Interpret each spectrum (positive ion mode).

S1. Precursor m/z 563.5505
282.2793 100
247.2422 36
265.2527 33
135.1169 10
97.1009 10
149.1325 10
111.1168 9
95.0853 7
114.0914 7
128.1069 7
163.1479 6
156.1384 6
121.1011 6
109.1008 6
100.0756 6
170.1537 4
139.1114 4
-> Composition C36H71N2O2+; not identified further. Confidence 1.00. It comes off at 24.3 min.
Peaks: 95.0853 C7H11+; 97.1009 C7H13+; 100.0756 C5H10NO+; 109.1008 C8H13+; 111.1168 C8H15+; 114.0914 C6H12NO+; 121.1011 C9H13+; 128.1069 C7H14NO+; 135.1169 C10H15+; 139.1114 C9H15O+; 149.1325 C11H17+; 156.1384 C9H18NO+; 163.1479 C12H19+; 170.1537 C10H20NO+; 247.2422 C18H31+; 265.2527 C18H33O+; 282.2793 C18H36NO+

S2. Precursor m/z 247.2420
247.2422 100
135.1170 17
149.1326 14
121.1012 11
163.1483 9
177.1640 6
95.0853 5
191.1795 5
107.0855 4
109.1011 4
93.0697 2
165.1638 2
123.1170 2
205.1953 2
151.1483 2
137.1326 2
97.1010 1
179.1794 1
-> Composition C18H31+; not identified further. Confidence 1.00. It comes off at 25.4 min.
Peaks: 93.0697 C7H9+ (C11H22 lost); 95.0853 C7H11+ (C11H20 lost); 97.1010 C7H13+ (C11H18 lost); 107.0855 C8H11+ (C10H20 lost); 109.1011 C8H13+ (C10H18 lost); 121.1012 C9H13+ (C9H18 lost); 123.1170 C9H15+ (C9H16 lost); 135.1170 C10H15+ (C8H16 lost); 137.1326 C10H17+ (C8H14 lost); 149.1326 C11H17+ (C7H14 lost); 151.1483 C11H19+ (C7H12 lost); 163.1483 C12H19+ (C6H12 lost); 165.1638 C12H21+ (C6H10 lost); 177.1640 C13H21+ (C5H10 lost); 179.1794 C13H23+ (C5H8 lost); 191.1795 C14H23+ (C4H8 lost); 205.1953 C15H25+ (C3H6 lost); 247.2422 C18H31+ precursor

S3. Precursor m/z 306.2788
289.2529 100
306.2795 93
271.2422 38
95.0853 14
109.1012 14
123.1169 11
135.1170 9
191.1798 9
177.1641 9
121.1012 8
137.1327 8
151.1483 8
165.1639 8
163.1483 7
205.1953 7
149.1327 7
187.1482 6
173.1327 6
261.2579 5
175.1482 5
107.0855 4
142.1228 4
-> Composition C20H36NO+; not identified further. Confidence 1.00. It comes off at 22.9 min.
Peaks: 95.0853 C7H11+; 107.0855 C8H11+ (C12H25NO lost); 109.1012 C8H13+ (C12H23NO lost); 121.1012 C9H13+ (C11H23NO lost); 123.1169 C9H15+ (C11H21NO lost); 135.1170 C10H15+ (C10H21NO lost); 137.1327 C10H17+ (C10H19NO lost); 142.1228 C8H16NO+ (C12H20 lost); 149.1327 C11H17+ (C9H19NO lost); 151.1483 C11H19+ (C9H17NO lost); 163.1483 C12H19+ (C8H17NO lost); 165.1639 C12H21+ (C8H15NO lost); 175.1482 C13H19+ (C7H17NO lost); 177.1641 C13H21+ (C7H15NO lost); 191.1798 C14H23+ (C6H13NO lost); 205.1953 C15H25+ (C5H11NO lost); 261.2579 C19H33+ (CH3NO lost); 271.2422 C20H31+ (H2O + NH3 lost); 289.2529 C20H33O+ (NH3 lost); 306.2795 C20H36NO+ precursor

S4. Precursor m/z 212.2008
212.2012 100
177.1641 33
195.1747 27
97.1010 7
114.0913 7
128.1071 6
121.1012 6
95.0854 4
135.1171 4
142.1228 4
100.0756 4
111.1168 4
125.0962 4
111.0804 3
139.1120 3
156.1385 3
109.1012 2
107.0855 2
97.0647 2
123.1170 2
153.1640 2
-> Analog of delta-Tridecalactone (CCCCCCCCC1CCCC(=O)O1); mass difference -0.9840, +HN -O. That gives C13H25NO ([M+H]+). Probably O replaced by NH (such as acid to amide); the site is not known. Treat the relationship as a lead only. It comes off at 24.4 min.
Peaks: 95.0854 C7H11+ (C6H15NO lost); 97.1010 C7H13+ (C6H13NO lost); 100.0756 C5H10NO+ (C8H16 lost); 107.0855 C8H11+ (C5H15NO lost); 109.1012 C8H13+ (C5H13NO lost); 111.1168 C8H15+ (C5H11NO lost); 114.0913 C6H12NO+ (C7H14 lost); 123.1170 C9H15+ (C4H11NO lost); 125.0962 C8H13O+ (C5H13N lost); 128.1071 C7H14NO+ (C6H12 lost); 135.1171 C10H15+ (C3H11NO lost); 139.1120 C9H15O+ (C4H11N lost); 142.1228 C8H16NO+ (C5H10 lost); 156.1385 C9H18NO+ (C4H8 lost); 177.1641 C13H21+ (H2O + NH3 lost); 195.1747 C13H23O+ (NH3 lost); 212.2012 C13H26NO+ precursor

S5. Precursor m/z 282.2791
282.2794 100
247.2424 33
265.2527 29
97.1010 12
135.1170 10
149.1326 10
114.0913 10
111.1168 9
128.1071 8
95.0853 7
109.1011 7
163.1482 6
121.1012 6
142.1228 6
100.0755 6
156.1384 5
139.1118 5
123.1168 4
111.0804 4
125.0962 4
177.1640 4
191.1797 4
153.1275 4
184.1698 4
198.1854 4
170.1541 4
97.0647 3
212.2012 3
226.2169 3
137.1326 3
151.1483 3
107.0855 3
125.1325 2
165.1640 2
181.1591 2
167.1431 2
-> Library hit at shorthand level: FA 18:1 amide | C18H35NO | [M+H]+. It comes off at 27.7 min.
Peaks: 95.0853 C7H11+ (C11H25NO lost); 97.0647 C6H9O+ (C12H27N lost); 97.1010 C7H13+ (C11H23NO lost); 100.0755 C5H10NO+ (C13H26 lost); 107.0855 C8H11+ (C10H25NO lost); 109.1011 C8H13+ (C10H23NO lost); 111.0804 C7H11O+ (C11H25N lost); 111.1168 C8H15+ (C10H21NO lost); 114.0913 C6H12NO+ (C12H24 lost); 121.1012 C9H13+ (C9H23NO lost); 123.1168 C9H15+ (C9H21NO lost); 125.0962 C8H13O+ (C10H23N lost); 125.1325 C9H17+ (C9H19NO lost); 128.1071 C7H14NO+ (C11H22 lost); 135.1170 C10H15+ (C8H21NO lost); 137.1326 C10H17+ (C8H19NO lost); 139.1118 C9H15O+ (C9H21N lost); 142.1228 C8H16NO+ (C10H20 lost); 149.1326 C11H17+ (C7H19NO lost); 151.1483 C11H19+ (C7H17NO lost); 153.1275 C10H17O+ (C8H19N lost); 156.1384 C9H18NO+ (C9H18 lost); 165.1640 C12H21+ (C6H15NO lost); 167.1431 C11H19O+ (C7H17N lost); 170.1541 C10H20NO+ (C8H16 lost); 181.1591 C12H21O+ (C6H15N lost); 184.1698 C11H22NO+ (C7H14 lost); 198.1854 C12H24NO+ (C6H12 lost); 212.2012 C13H26NO+ (C5H10 lost); 226.2169 C14H28NO+ (C4H8 lost); 247.2424 C18H31+ (H2O + NH3 lost); 265.2527 C18H33O+ (NH3 lost); 282.2794 C18H36NO+ precursor

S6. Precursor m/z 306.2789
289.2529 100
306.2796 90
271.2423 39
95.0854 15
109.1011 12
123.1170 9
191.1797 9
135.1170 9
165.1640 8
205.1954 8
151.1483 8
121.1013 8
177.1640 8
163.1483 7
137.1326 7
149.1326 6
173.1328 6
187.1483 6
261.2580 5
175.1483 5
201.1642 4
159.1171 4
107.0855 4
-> Composition C20H36NO+; not identified further. Confidence 1.00. It comes off at 24.0 min.
Peaks: 95.0854 C7H11+; 107.0855 C8H11+ (C12H25NO lost); 109.1011 C8H13+ (C12H23NO lost); 121.1013 C9H13+ (C11H23NO lost); 123.1170 C9H15+ (C11H21NO lost); 135.1170 C10H15+ (C10H21NO lost); 137.1326 C10H17+ (C10H19NO lost); 149.1326 C11H17+ (C9H19NO lost); 151.1483 C11H19+ (C9H17NO lost); 159.1171 C12H15+ (C8H21NO lost); 163.1483 C12H19+ (C8H17NO lost); 165.1640 C12H21+ (C8H15NO lost); 175.1483 C13H19+ (C7H17NO lost); 177.1640 C13H21+ (C7H15NO lost); 191.1797 C14H23+ (C6H13NO lost); 205.1954 C15H25+ (C5H11NO lost); 261.2580 C19H33+ (CH3NO lost); 271.2423 C20H31+ (H2O + NH3 lost); 289.2529 C20H33O+ (NH3 lost); 306.2796 C20H36NO+ precursor

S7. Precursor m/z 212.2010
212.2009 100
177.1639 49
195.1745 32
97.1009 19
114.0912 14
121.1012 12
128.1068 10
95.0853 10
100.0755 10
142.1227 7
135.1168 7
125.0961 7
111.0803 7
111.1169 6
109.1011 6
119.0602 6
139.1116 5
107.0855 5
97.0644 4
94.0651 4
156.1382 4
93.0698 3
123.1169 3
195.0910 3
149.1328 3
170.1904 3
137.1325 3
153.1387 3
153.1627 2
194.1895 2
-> Composition C13H26NO+; not identified further. Confidence 0.99. It comes off at 22.5 min.
Peaks: 93.0698 C7H9+ (C6H17NO lost); 94.0651 C6H8N+ (C7H18O lost); 95.0853 C7H11+ (C6H15NO lost); 97.0644 C6H9O+ (C7H17N lost); 97.1009 C7H13+ (C6H13NO lost); 100.0755 C5H10NO+ (C8H16 lost); 107.0855 C8H11+ (C5H15NO lost); 109.1011 C8H13+ (C5H13NO lost); 111.0803 C7H11O+ (C6H15N lost); 111.1169 C8H15+ (C5H11NO lost); 114.0912 C6H12NO+ (C7H14 lost); 123.1169 C9H15+ (C4H11NO lost); 125.0961 C8H13O+ (C5H13N lost); 128.1068 C7H14NO+ (C6H12 lost); 135.1168 C10H15+ (C3H11NO lost); 137.1325 C10H17+ (C3H9NO lost); 139.1116 C9H15O+ (C4H11N lost); 142.1227 C8H16NO+ (C5H10 lost); 149.1328 C11H17+ (C2H9NO lost); 156.1382 C9H18NO+ (C4H8 lost); 170.1904 C11H24N+ (C2H2O lost); 177.1639 C13H21+ (H2O + NH3 lost); 194.1895 C13H24N+ (H2O lost); 195.1745 C13H23O+ (NH3 lost); 212.2009 C13H26NO+ precursor

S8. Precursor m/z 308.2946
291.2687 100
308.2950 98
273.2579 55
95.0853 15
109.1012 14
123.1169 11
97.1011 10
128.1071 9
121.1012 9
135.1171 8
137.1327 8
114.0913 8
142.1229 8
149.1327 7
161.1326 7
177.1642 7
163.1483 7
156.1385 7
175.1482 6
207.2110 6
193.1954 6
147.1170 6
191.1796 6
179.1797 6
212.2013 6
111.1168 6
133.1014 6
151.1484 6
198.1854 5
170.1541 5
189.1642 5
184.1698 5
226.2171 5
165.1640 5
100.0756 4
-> Composition C20H38NO+; not identified further. Confidence 0.99. It comes off at 26.7 min.
Peaks: 95.0853 C7H11+; 97.1011 C7H13+; 100.0756 C5H10NO+; 109.1012 C8H13+ (C12H25NO lost); 111.1168 C8H15+ (C12H23NO lost); 114.0913 C6H12NO+ (C14H26 lost); 121.1012 C9H13+ (C11H25NO lost); 123.1169 C9H15+ (C11H23NO lost); 128.1071 C7H14NO+ (C13H24 lost); 133.1014 C10H13+ (C10H25NO lost); 135.1171 C10H15+ (C10H23NO lost); 137.1327 C10H17+ (C10H21NO lost); 142.1229 C8H16NO+ (C12H22 lost); 147.1170 C11H15+ (C9H23NO lost); 149.1327 C11H17+ (C9H21NO lost); 151.1484 C11H19+ (C9H19NO lost); 156.1385 C9H18NO+ (C11H20 lost); 161.1326 C12H17+ (C8H21NO lost); 163.1483 C12H19+ (C8H19NO lost); 165.1640 C12H21+ (C8H17NO lost); 170.1541 C10H20NO+ (C10H18 lost); 177.1642 C13H21+ (C7H17NO lost); 179.1797 C13H23+ (C7H15NO lost); 184.1698 C11H22NO+ (C9H16 lost); 191.1796 C14H23+ (C6H15NO lost); 193.1954 C14H25+ (C6H13NO lost); 198.1854 C12H24NO+ (C8H14 lost); 207.2110 C15H27+ (C5H11NO lost); 212.2013 C13H26NO+ (C7H12 lost); 226.2171 C14H28NO+ (C6H10 lost); 273.2579 C20H33+ (H2O + NH3 lost); 291.2687 C20H35O+ (NH3 lost); 308.2950 C20H38NO+ precursor

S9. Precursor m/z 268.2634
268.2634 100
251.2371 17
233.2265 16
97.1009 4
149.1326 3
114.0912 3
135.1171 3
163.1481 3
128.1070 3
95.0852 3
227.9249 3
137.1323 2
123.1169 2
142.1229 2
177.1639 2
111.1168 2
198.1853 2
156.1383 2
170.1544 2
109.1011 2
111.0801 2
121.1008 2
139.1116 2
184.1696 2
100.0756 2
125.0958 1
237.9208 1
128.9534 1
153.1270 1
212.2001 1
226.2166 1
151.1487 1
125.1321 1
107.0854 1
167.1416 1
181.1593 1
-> Composition C17H34NO+; not identified further. Confidence 0.98. It comes off at 27.5 min.
Peaks: 95.0852 C7H11+ (C10H23NO lost); 97.1009 C7H13+ (C10H21NO lost); 100.0756 C5H10NO+ (C12H24 lost); 107.0854 C8H11+ (C9H23NO lost); 109.1011 C8H13+ (C9H21NO lost); 111.0801 C7H11O+ (C10H23N lost); 111.1168 C8H15+ (C9H19NO lost); 114.0912 C6H12NO+ (C11H22 lost); 121.1008 C9H13+ (C8H21NO lost); 123.1169 C9H15+ (C8H19NO lost); 125.0958 C8H13O+ (C9H21N lost); 125.1321 C9H17+ (C8H17NO lost); 128.1070 C7H14NO+ (C10H20 lost); 135.1171 C10H15+ (C7H19NO lost); 137.1323 C10H17+ (C7H17NO lost); 139.1116 C9H15O+ (C8H19N lost); 142.1229 C8H16NO+ (C9H18 lost); 151.1487 C11H19+ (C6H15NO lost); 153.1270 C10H17O+ (C7H17N lost); 156.1383 C9H18NO+ (C8H16 lost); 170.1544 C10H20NO+ (C7H14 lost); 181.1593 C12H21O+ (C5H13N lost); 184.1696 C11H22NO+ (C6H12 lost); 198.1853 C12H24NO+ (C5H10 lost); 212.2001 C13H26NO+ (C4H8 lost); 226.2166 C14H28NO+ (C3H6 lost); 233.2265 C17H29+ (H2O + NH3 lost); 251.2371 C17H31O+ (NH3 lost); 268.2634 C17H34NO+ precursor

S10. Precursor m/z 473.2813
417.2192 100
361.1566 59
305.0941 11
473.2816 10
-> Ion C28H42O4P+, likely [M+H]+ of C28H41O4P; structure open. Confidence 0.92. It comes off at 28.6 min.
Ranked candidates for C28H41O4P [M+H]+: CC(C)(C)c1cc2c(c(C(C)(C)C)c1)OP(=O)(O)Oc1c-2cc(C(C)(C)C)cc1C(C)(C)C: 49%; CCCc1cc2c(c(C(C)(C)C)c1)OP(=O)(O)Oc1c(cc(CCC)cc1C(C)(C)C)CC2: 3%; not listed: 48%
Peaks: 305.0941 C16H18O4P+ (C12H24 lost); 361.1566 C20H26O4P+ (C8H16 lost); 417.2192 C24H34O4P+ (C4H8 lost); 473.2816 C28H42O4P+ precursor

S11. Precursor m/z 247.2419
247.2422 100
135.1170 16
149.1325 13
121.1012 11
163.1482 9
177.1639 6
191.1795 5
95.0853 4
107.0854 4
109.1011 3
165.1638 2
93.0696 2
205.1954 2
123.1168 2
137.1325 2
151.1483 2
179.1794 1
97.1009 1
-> Composition C18H31+; not identified further. Confidence 1.00. It comes off at 26.5 min.
Peaks: 93.0696 C7H9+ (C11H22 lost); 95.0853 C7H11+ (C11H20 lost); 97.1009 C7H13+ (C11H18 lost); 107.0854 C8H11+ (C10H20 lost); 109.1011 C8H13+ (C10H18 lost); 121.1012 C9H13+ (C9H18 lost); 123.1168 C9H15+ (C9H16 lost); 135.1170 C10H15+ (C8H16 lost); 137.1325 C10H17+ (C8H14 lost); 149.1325 C11H17+ (C7H14 lost); 151.1483 C11H19+ (C7H12 lost); 163.1482 C12H19+ (C6H12 lost); 165.1638 C12H21+ (C6H10 lost); 177.1639 C13H21+ (C5H10 lost); 179.1794 C13H23+ (C5H8 lost); 191.1795 C14H23+ (C4H8 lost); 205.1954 C15H25+ (C3H6 lost); 247.2422 C18H31+ precursor

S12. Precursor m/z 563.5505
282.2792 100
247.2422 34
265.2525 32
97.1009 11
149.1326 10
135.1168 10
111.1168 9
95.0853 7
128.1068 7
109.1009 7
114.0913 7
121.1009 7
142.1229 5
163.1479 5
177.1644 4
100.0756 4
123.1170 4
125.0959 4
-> Composition C36H71N2O2+; not identified further. Confidence 1.00. It comes off at 25.3 min.
Peaks: 95.0853 C7H11+; 97.1009 C7H13+; 100.0756 C5H10NO+; 109.1009 C8H13+; 111.1168 C8H15+; 114.0913 C6H12NO+; 121.1009 C9H13+; 123.1170 C9H15+; 125.0959 C8H13O+; 128.1068 C7H14NO+; 135.1168 C10H15+; 142.1229 C8H16NO+; 149.1326 C11H17+; 163.1479 C12H19+; 177.1644 C13H21+; 247.2422 C18H31+; 265.2525 C18H33O+; 282.2792 C18H36NO+

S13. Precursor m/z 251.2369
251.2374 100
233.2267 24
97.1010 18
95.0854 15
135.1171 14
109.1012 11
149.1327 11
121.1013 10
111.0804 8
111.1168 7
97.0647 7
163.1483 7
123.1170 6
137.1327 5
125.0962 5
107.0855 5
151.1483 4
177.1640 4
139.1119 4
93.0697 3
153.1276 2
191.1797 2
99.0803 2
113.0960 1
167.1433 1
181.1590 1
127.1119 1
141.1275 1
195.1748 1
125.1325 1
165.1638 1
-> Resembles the [M+H-H2O]+ spectrum of Lactobacillic acid (CCCCCCC1CC1CCCCCCCCCC(=O)O, m/z 279.2682); the precursor differs by -C2H4. Ion formula C17H31O+. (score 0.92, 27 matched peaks). It comes off at 22.0 min.
Peaks: 93.0697 C7H9+ (C10H22O lost); 95.0854 C7H11+ (C10H20O lost); 97.0647 C6H9O+ (C11H22 lost); 97.1010 C7H13+ (C10H18O lost); 99.0803 C6H11O+ (C11H20 lost); 107.0855 C8H11+ (C9H20O lost); 109.1012 C8H13+ (C9H18O lost); 111.0804 C7H11O+ (C10H20 lost); 111.1168 C8H15+ (C9H16O lost); 113.0960 C7H13O+ (C10H18 lost); 121.1013 C9H13+ (C8H18O lost); 123.1170 C9H15+ (C8H16O lost); 125.0962 C8H13O+ (C9H18 lost); 125.1325 C9H17+ (C8H14O lost); 127.1119 C8H15O+ (C9H16 lost); 135.1171 C10H15+ (C7H16O lost); 137.1327 C10H17+ (C7H14O lost); 139.1119 C9H15O+ (C8H16 lost); 141.1275 C9H17O+ (C8H14 lost); 149.1327 C11H17+ (C6H14O lost); 151.1483 C11H19+ (C6H12O lost); 153.1276 C10H17O+ (C7H14 lost); 163.1483 C12H19+ (C5H12O lost); 165.1638 C12H21+ (C5H10O lost); 167.1433 C11H19O+ (C6H12 lost); 177.1640 C13H21+ (C4H10O lost); 181.1590 C12H21O+ (C5H10 lost); 191.1797 C14H23+ (C3H8O lost); 195.1748 C13H23O+ (C4H8 lost); 233.2267 C17H29+ (H2O lost); 251.2374 C17H31O+ precursor

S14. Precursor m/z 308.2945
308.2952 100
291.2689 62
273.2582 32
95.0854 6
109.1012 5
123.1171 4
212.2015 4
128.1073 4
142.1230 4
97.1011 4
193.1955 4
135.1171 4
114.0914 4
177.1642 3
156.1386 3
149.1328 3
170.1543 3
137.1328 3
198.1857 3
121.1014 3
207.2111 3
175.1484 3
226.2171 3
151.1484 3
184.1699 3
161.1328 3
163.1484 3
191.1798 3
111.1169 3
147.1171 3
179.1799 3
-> Composition C20H38NO+; not identified further. Confidence 0.99. It comes off at 25.7 min.
Peaks: 95.0854 C7H11+; 97.1011 C7H13+; 109.1012 C8H13+ (C12H25NO lost); 111.1169 C8H15+ (C12H23NO lost); 114.0914 C6H12NO+ (C14H26 lost); 121.1014 C9H13+ (C11H25NO lost); 123.1171 C9H15+ (C11H23NO lost); 128.1073 C7H14NO+ (C13H24 lost); 135.1171 C10H15+ (C10H23NO lost); 137.1328 C10H17+ (C10H21NO lost); 142.1230 C8H16NO+ (C12H22 lost); 147.1171 C11H15+ (C9H23NO lost); 149.1328 C11H17+ (C9H21NO lost); 151.1484 C11H19+ (C9H19NO lost); 156.1386 C9H18NO+ (C11H20 lost); 161.1328 C12H17+ (C8H21NO lost); 163.1484 C12H19+ (C8H19NO lost); 170.1543 C10H20NO+ (C10H18 lost); 177.1642 C13H21+ (C7H17NO lost); 179.1799 C13H23+ (C7H15NO lost); 184.1699 C11H22NO+ (C9H16 lost); 191.1798 C14H23+ (C6H15NO lost); 193.1955 C14H25+ (C6H13NO lost); 198.1857 C12H24NO+ (C8H14 lost); 207.2111 C15H27+ (C5H11NO lost); 212.2015 C13H26NO+ (C7H12 lost); 226.2171 C14H28NO+ (C6H10 lost); 273.2582 C20H33+ (H2O + NH3 lost); 291.2689 C20H35O+ (NH3 lost); 308.2952 C20H38NO+ precursor

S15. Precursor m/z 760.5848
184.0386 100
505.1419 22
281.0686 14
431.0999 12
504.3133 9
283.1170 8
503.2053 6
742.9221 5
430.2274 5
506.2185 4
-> Composition C42H83NO8P+; not identified further. Class: Glycerophospholipids. Confidence 0.99. It comes off at 26.1 min.
Peaks: 184.0386 C11H6NO2+

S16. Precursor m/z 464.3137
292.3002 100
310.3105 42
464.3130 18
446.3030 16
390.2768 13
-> Lipid LPE O-18:2 (C23H46NO6P, [M+H]+); chains and positions are not fixed. Confidence 0.94. It comes off at 22.3 min.
Peaks: 292.3002 C20H38N+ (C3H9O6P lost); 310.3105 C20H40NO+ (C3H7O5P lost); 390.2768 C20H41NO4P+ (C3H6O2 lost); 446.3030 C23H45NO5P+ (H2O lost); 464.3130 C23H47NO6P+ precursor

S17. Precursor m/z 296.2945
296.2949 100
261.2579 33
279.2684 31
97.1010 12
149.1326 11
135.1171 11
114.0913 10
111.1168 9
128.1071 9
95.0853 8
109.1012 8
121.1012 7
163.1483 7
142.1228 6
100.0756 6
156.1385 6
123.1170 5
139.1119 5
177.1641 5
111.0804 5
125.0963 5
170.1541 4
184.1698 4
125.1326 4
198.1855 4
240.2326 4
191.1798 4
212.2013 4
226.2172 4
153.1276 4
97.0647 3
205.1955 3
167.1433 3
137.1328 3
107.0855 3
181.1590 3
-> Composition C19H38NO+; not identified further. Class: Fatty Acyls. Confidence 1.00. It comes off at 27.0 min.
Peaks: 95.0853 C7H11+; 97.0647 C6H9O+ (C13H29N lost); 97.1010 C7H13+ (C12H25NO lost); 100.0756 C5H10NO+ (C14H28 lost); 107.0855 C8H11+ (C11H27NO lost); 109.1012 C8H13+ (C11H25NO lost); 111.0804 C7H11O+ (C12H27N lost); 111.1168 C8H15+ (C11H23NO lost); 114.0913 C6H12NO+ (C13H26 lost); 121.1012 C9H13+ (C10H25NO lost); 123.1170 C9H15+ (C10H23NO lost); 125.0963 C8H13O+ (C11H25N lost); 125.1326 C9H17+ (C10H21NO lost); 128.1071 C7H14NO+ (C12H24 lost); 135.1171 C10H15+ (C9H23NO lost); 137.1328 C10H17+ (C9H21NO lost); 139.1119 C9H15O+ (C10H23N lost); 142.1228 C8H16NO+ (C11H22 lost); 149.1326 C11H17+ (C8H21NO lost); 153.1276 C10H17O+ (C9H21N lost); 156.1385 C9H18NO+ (C10H20 lost); 167.1433 C11H19O+ (C8H19N lost); 170.1541 C10H20NO+ (C9H18 lost); 181.1590 C12H21O+ (C7H17N lost); 184.1698 C11H22NO+ (C8H16 lost); 198.1855 C12H24NO+ (C7H14 lost); 212.2013 C13H26NO+ (C6H12 lost); 226.2172 C14H28NO+ (C5H10 lost); 240.2326 C15H30NO+ (C4H8 lost); 261.2579 C19H33+ (H2O + NH3 lost); 279.2684 C19H35O+ (NH3 lost); 296.2949 C19H38NO+ precursor

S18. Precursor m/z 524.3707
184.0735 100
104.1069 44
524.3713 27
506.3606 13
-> [M+H]+ of LPC 18:0, C26H54NO7P (rule-based lipid annotation). It comes off at 23.5 min.
Peaks: 104.1069 C5H14NO+; 184.0735 C5H15NO4P+; 506.3606 C26H53NO6P+ (H2O lost); 524.3713 C26H55NO7P+ precursor

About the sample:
Source: Homo sapiens
MS platform: LTQ Orbitrap Velos
Preparation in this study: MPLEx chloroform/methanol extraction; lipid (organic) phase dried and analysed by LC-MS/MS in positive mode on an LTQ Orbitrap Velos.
Time: 18 hours
Method: lipidomics, positive mode
Material: Calu-3 2B4 cells
Treatment: MERS-CoV delta16 mutant infection
Data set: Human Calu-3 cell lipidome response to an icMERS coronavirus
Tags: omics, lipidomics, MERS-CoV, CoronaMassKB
